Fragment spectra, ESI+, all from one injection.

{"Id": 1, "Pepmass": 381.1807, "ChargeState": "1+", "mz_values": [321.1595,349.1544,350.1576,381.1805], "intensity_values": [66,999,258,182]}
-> Peaks explained: 349.1544 C21H21N2O3+, 321.1595 C20H21N2O2+. Ion C22H25N2O4+, likely [M+H]+ of C22H24N2O4; structure open. Retention 4.8 min.
Structure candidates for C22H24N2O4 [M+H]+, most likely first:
  8% CCC12C=CC(=O)N3CCC4(C(=C(C(=O)OC)C1)Nc1cc(OC)ccc14)C32
  4% CCC12C=CCN3CCC4(C(=Nc5cc(OC)ccc54)C(C(=O)OC)C1=O)C32
  88% none of these

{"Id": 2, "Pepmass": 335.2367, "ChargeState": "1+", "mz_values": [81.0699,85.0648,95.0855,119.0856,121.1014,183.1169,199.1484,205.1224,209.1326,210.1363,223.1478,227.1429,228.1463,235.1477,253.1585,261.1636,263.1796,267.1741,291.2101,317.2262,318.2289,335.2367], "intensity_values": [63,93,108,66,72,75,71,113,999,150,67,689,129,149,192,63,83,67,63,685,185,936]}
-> Best ion formula, uncertain: C24H31O+. Possibly formed in the source. Retention 4.1 min.

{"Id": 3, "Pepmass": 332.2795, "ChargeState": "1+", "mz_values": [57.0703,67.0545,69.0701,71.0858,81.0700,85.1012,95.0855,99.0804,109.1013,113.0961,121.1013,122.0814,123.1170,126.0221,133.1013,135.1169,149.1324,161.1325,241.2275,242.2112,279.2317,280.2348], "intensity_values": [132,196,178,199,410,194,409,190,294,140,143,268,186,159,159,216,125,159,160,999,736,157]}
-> The ion is C18H38NO4+. Retention 4.8 min.

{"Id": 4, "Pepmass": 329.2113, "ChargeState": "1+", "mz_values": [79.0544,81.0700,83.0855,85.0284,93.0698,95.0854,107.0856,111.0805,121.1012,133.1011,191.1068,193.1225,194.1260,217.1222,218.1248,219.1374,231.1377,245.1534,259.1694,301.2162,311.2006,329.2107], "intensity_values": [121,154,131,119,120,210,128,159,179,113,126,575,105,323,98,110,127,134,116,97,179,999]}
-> Best ion formula, uncertain: C21H29O3+. Retention 4.2 min.

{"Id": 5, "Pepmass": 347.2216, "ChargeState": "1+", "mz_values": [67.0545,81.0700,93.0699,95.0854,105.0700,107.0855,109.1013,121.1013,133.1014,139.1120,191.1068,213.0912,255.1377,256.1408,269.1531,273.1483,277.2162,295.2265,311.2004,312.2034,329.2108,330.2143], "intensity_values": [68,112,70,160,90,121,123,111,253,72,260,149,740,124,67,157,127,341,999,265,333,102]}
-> Ion C21H31O4+, likely [M+H]+ of C21H30O4; structure open. Retention 4.1 min.
Structure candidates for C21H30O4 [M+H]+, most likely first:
  8% C=C(C)C1CC(O)C(C)=CC1c1c(O)cc(CCCC(C)O)cc1O
  4% CCC(O)CCc1cc(O)c2c(c1)OC(C)(C)C1CCC(CO)=CC21
  88% none of these

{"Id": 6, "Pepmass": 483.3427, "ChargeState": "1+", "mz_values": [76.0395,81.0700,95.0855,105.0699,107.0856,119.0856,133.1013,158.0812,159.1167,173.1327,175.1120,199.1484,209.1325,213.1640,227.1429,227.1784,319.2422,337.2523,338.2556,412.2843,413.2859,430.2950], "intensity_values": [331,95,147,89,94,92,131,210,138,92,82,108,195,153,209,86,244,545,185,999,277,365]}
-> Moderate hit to glycocholic acid, CC(CCC(=O)NCC(=O)O)C1CCC2C3C(O)CC4CC(O)CCC4(C)C3CC(O)C12C; C26H43NO6 as [M+NH4]+. The formula is firmer than the structure. (Lipids and lipid-like molecules / Steroids and steroid derivatives). Retention 3.9 min.

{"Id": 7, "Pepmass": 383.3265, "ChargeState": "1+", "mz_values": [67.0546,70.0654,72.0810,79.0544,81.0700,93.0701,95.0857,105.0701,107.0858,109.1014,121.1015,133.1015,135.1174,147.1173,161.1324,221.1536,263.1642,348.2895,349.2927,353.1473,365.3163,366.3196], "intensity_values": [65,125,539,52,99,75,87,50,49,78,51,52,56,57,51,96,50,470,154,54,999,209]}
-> Peaks explained: 365.3163 C22H41N2O2+, 348.2895 C22H38NO2+, 72.0810 C4H10N+, 70.0654 C4H8N+. Ion C22H43N2O3+, likely [M+H]+ of C22H42N2O3; structure open. Retention 4.0 min.

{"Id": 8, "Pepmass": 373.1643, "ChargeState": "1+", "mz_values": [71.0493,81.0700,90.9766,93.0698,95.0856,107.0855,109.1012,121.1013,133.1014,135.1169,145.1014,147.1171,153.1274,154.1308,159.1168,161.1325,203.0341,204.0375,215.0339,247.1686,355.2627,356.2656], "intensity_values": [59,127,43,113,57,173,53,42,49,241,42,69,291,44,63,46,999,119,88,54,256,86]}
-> Peaks explained: 203.0341 C11H7O4+, 153.1274 C10H17O+, 135.1169 C10H15+, 107.0855 C8H11+, 93.0698 C7H9+, 81.0700 C6H9+. Ion C21H25O6+, likely [M+H]+ of C21H24O6; structure open. Class: Coumarins and derivatives. Retention 4.2 min.
Structure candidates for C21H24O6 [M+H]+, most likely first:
  47% 6',7'-Dihydroxybergamottin, CC(=CCOc1c2ccoc2cc2oc(=O)ccc12)CCC(O)C(C)(C)O
  15% CC(=CCOc1c2occc2cc2ccc(=O)oc12)CCC(O)C(C)(C)O
  6% CC(=CCOc1cc(=O)oc2cc3occc3cc12)CCC(O)C(C)(C)O
  32% none of these

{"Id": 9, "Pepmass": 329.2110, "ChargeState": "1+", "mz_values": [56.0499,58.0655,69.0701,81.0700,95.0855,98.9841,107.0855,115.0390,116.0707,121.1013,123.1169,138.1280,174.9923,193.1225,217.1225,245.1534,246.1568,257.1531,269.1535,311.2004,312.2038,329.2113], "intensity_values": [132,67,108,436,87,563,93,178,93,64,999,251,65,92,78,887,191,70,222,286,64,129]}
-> Fragment formulas: 311.2004 C21H27O2+, 269.1535 C18H21O2+, 245.1534 C16H21O2+, 123.1169 C9H15+, 115.0390 C5H7O3+, 81.0700 C6H9+. The ion is C21H29O3+. Retention 4.6 min.
Structure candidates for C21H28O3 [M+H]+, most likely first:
  7% Avarone A, CC1=CCCC2C1(C)CCC(C)C2(C)CC1=CC(=O)C=C(O)C1=O
  4% 21-Hydroxy-ent-isozonarone, CC1=CCC2C(C)(C)CCCC2(C)C1CC1=C(O)C(=O)C=CC1=O
  89% none of these

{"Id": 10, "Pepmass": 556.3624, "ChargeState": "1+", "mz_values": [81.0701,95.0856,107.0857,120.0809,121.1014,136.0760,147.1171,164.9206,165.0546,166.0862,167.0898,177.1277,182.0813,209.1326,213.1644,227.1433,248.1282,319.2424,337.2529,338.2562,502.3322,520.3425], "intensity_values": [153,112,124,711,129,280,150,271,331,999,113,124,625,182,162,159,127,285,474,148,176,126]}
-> Ion C33H50NO6+, likely [M+H]+ of C33H49NO6; structure open. Class: Steroids and steroid derivatives. Retention 4.6 min.
Structure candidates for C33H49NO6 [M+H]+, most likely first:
  26% Phe-CA, CC(CCC(=O)NC(Cc1ccccc1)C(=O)O)C1CCC2C3C(O)CC4CC(O)CCC4(C)C3CC(O)C12C
  12% Tyr-HDCA, CC(CCC(=O)NC(Cc1ccc(O)cc1)C(=O)O)C1CCC2C3CC(O)C4CC(O)CCC4(C)C3CCC12C (in silico)
  62% none of these

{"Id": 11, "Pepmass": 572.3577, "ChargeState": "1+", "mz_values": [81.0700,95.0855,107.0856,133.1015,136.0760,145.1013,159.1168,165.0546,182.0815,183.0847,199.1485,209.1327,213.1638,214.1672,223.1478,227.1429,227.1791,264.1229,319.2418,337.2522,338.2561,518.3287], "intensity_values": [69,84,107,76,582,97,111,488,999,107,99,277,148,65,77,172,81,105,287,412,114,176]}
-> C33H49NO7, [M+H]+: Tyr-CA or an isomer (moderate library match). CC(CCC(=O)NC(Cc1ccc(O)cc1)C(=O)O)C1CCC2C3C(O)CC4CC(O)CCC4(C)C3CC(O)C12C. Retention 4.1 min.

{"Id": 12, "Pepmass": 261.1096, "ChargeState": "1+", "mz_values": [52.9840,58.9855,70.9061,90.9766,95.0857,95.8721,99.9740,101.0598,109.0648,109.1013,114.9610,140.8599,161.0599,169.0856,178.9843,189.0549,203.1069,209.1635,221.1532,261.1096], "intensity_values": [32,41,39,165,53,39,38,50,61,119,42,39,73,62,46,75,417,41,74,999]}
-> Ion C13H18NaO4+, likely [M+Na]+ of C13H18O4; structure open. Class: Benzene and substituted derivatives. Another ion of the same compound would help confirm this. Retention 3.9 min.

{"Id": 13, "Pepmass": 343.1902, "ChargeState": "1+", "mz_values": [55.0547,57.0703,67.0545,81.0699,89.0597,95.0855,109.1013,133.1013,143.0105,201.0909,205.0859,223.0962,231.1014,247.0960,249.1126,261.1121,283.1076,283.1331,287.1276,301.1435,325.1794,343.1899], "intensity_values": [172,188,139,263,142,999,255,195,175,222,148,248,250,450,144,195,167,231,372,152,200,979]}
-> The ion is C21H27O4+. Retention 4.1 min.

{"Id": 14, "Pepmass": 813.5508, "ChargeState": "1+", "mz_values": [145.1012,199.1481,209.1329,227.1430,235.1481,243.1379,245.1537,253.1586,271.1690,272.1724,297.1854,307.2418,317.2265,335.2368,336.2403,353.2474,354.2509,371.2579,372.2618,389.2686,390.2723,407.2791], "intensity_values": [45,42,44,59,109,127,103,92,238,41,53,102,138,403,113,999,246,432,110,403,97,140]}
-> The ion is C48H77O10+. Class: Steroids and steroid derivatives. Retention 4.0 min.

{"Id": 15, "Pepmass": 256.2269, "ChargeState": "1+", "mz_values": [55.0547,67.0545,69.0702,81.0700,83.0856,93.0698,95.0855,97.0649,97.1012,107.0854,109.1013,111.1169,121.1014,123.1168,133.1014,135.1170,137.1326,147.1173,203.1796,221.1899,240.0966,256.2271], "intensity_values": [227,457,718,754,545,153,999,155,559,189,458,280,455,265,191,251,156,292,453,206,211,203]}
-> Assigned ions: 95.0855 C7H11+, 81.0700 C6H9+. The ion is C15H30NO2+. Retention 4.8 min.

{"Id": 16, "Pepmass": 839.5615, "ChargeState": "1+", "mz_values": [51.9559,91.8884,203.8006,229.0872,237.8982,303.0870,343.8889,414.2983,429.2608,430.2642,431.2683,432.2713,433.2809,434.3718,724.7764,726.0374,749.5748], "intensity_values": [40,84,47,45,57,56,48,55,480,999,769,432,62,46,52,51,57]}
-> Assigned ions: 433.2809 C22H41O8+, 429.2608 C24H38NaO5+. The ion is C48H80NaO10+. Class: Steroids and steroid derivatives. Retention 4.0 min.
Structure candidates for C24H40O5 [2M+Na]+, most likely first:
  30% cholic acid, CC(CCC(=O)O)C1CCC2C3C(O)CC4CC(O)CCC4(C)C3CC(O)C12C
  11% avicholic acid, CC(CCC(=O)O)C1C(O)CC2C3C(O)CC4CC(O)CCC4(C)C3CCC21C
  8% 1beta,3alpha,7alpha-Trihydroxy-5beta-cholan-24-oic Acid, CC(CCC(=O)O)C1CCC2C3C(O)CC4CC(O)CC(O)C4(C)C3CCC12C
  8% CC(CCC(=O)O)C1CCC2C3C(O)CC4CC(O)CCC4(C)C3C(O)CC12C
  8% 6a,12a-Dihydroxylithocholic acid, CC(CCC(=O)O)C1CCC2C3CC(O)C4CC(O)CCC4(C)C3CC(O)C12C
  35% none of these

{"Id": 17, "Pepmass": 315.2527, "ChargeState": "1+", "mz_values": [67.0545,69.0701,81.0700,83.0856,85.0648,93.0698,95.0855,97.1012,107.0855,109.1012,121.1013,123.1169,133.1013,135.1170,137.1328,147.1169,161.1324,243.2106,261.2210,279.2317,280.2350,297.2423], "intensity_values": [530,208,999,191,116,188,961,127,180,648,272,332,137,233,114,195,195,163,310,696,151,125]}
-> Ion C18H35O4+, likely [M+H]+ of C18H34O4; structure open. Retention 4.6 min.
Structure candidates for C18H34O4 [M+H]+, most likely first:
  10% 18-hydroxy-(9,10)-epoxy-octadecanoate, O=C(O)CCCCCCCC1OC1CCCCCCCCO
  90% none of these

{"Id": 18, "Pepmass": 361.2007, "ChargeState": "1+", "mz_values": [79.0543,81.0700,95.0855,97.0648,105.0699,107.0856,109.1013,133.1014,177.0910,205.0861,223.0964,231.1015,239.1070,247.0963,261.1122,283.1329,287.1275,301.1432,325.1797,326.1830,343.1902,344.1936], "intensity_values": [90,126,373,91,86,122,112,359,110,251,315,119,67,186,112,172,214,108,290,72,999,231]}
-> Fragment formulas: 343.1902 C21H27O4+, 95.0855 C7H11+. The ion is C21H29O5+. Retention 4.1 min.

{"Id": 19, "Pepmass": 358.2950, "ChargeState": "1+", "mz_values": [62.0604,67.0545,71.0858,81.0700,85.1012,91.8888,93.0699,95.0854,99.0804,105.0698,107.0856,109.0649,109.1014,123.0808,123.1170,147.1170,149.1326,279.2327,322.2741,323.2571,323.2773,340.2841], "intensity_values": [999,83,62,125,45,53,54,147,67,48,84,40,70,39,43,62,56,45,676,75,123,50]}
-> Main product ions: 322.2741 C20H36NO2+, 95.0854 C7H11+, 62.0604 C2H8NO+. The ion is C20H40NO4+. Class: Organonitrogen compounds. Retention 4.2 min.

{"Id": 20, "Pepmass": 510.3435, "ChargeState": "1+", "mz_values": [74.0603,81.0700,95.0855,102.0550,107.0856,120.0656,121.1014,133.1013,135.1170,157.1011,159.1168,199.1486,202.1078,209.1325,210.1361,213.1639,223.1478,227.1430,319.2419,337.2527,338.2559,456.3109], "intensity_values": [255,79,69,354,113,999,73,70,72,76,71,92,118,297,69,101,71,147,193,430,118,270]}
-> Fragment formulas: 456.3109 C28H42NO4+, 209.1325 C16H17+, 120.0656 C4H10NO3+, 102.0550 C4H8NO2+. Thr-CA, CC(O)C(NC(=O)CCC(C)C1CCC2C3C(O)CC4CC(O)CCC4(C)C3CC(O)C12C)C(=O)O or a close isomer (C28H47NO7, [M+H]+). Class: Steroids and steroid derivatives. Retention 3.9 min.

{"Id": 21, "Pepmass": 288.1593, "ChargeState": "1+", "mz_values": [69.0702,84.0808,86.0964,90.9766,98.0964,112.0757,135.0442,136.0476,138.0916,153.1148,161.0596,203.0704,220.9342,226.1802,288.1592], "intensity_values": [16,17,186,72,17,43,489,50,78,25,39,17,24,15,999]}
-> Assigned ions: 135.0442 C8H7O2+, 86.0964 C5H12N+. C17H21NO3, seen as [M+H]+. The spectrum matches Piperanine, O=C(C=CCCc1ccc2c(c1)OCO2)N1CCCCC1 (MSI level 2). Regioisomers cannot be ruled out by MS2. Class: Benzodioxoles. Retention 4.6 min.

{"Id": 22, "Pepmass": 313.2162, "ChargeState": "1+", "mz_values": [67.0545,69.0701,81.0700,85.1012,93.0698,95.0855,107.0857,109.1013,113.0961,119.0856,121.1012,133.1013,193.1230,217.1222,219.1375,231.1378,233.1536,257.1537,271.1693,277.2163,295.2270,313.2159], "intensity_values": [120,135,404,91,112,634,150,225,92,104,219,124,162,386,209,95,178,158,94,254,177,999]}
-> Peaks explained: 95.0855 C7H11+, 81.0700 C6H9+. The ion is C21H29O2+. Retention 4.4 min.
Structure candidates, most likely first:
  8% 11-Hydroxy-THC, CCCCCc1cc(O)c2c(c1)OC(C)(C)C1CCC(CO)=CC21 as [M+H-H2O]+
  8% 8-Hydroxy-delta-9-THC, CCCCCc1cc(O)c2c(c1)OC(C)(C)C1CC(O)C(C)=CC21 as [M+H-H2O]+
  8% Cannabielsoin, C=C(C)C1CCC(C)(O)C2Oc3cc(CCCCC)cc(O)c3C12 as [M+H-H2O]+
  8% C=C1CCC2C(c3c(O)cc(CCCCC)cc3OC2(C)C)C1O as [M+H-H2O]+
  3% 2-hex-4-ynyl-2-methyl-7-pentylchromen-5-ol, CC#CCCCC1(C)C=Cc2c(O)cc(CCCCC)cc2O1 as [M+H]+
  65% none of these

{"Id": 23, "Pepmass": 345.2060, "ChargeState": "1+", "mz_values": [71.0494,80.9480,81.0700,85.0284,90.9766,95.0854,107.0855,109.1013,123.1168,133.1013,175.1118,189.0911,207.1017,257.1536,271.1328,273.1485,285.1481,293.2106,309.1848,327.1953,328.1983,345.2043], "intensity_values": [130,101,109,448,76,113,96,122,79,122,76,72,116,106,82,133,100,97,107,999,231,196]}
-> Fragments: 327.1953 C21H27O3+, 273.1485 C17H21O3+, 85.0284 C4H5O2+, 71.0494 C4H7O+. The ion is C21H29O4+. Retention 4.5 min.

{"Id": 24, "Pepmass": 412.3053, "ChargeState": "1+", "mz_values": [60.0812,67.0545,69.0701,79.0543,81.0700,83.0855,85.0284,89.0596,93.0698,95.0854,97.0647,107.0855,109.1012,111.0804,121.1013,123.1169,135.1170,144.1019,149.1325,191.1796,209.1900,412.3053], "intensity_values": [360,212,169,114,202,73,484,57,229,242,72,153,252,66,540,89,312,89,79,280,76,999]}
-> Fragments are those of a acylcarnitine. Mass fits CAR 16:2;O, C23H41NO5, as [M+H]+. Only the carbons, unsaturation and extra oxygens of the chain are known. Retention 4.6 min.

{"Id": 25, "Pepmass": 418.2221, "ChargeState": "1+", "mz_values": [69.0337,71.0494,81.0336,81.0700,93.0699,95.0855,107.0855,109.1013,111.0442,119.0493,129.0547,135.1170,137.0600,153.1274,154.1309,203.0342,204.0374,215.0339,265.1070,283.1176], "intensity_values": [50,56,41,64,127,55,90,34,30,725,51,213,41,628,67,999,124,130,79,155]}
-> Peaks explained: 203.0342 C11H7O4+, 153.1274 C10H17O+, 135.1170 C10H15+, 119.0493 C8H7O+. Ion C23H32NO6+, likely [M+NH4]+ of C23H28O6; structure open. Class: Coumarins and derivatives. Retention 4.2 min.
Structure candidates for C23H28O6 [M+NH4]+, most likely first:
  9% CCOC(C)(C)C(O)CCC(C)=CCOc1c2ccoc2cc2oc(=O)ccc12
  5% CCOC(C)(C)C(O)CCC(C)=CCOc1c2occc2cc2ccc(=O)oc12 (in silico)
  4% CCOC(CCC(C)=CCOc1c2occc2cc2ccc(=O)oc12)C(C)(C)O
  82% none of these

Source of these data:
Organism: Homo sapiens
MS platform: Q Exactive
Preparation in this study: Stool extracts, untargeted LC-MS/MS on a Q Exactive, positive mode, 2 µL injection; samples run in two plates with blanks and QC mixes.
Method: positive mode, Q Exactive
Material: stool
Clinical group: schizophrenia
Data set: Schizophrenia and aging study
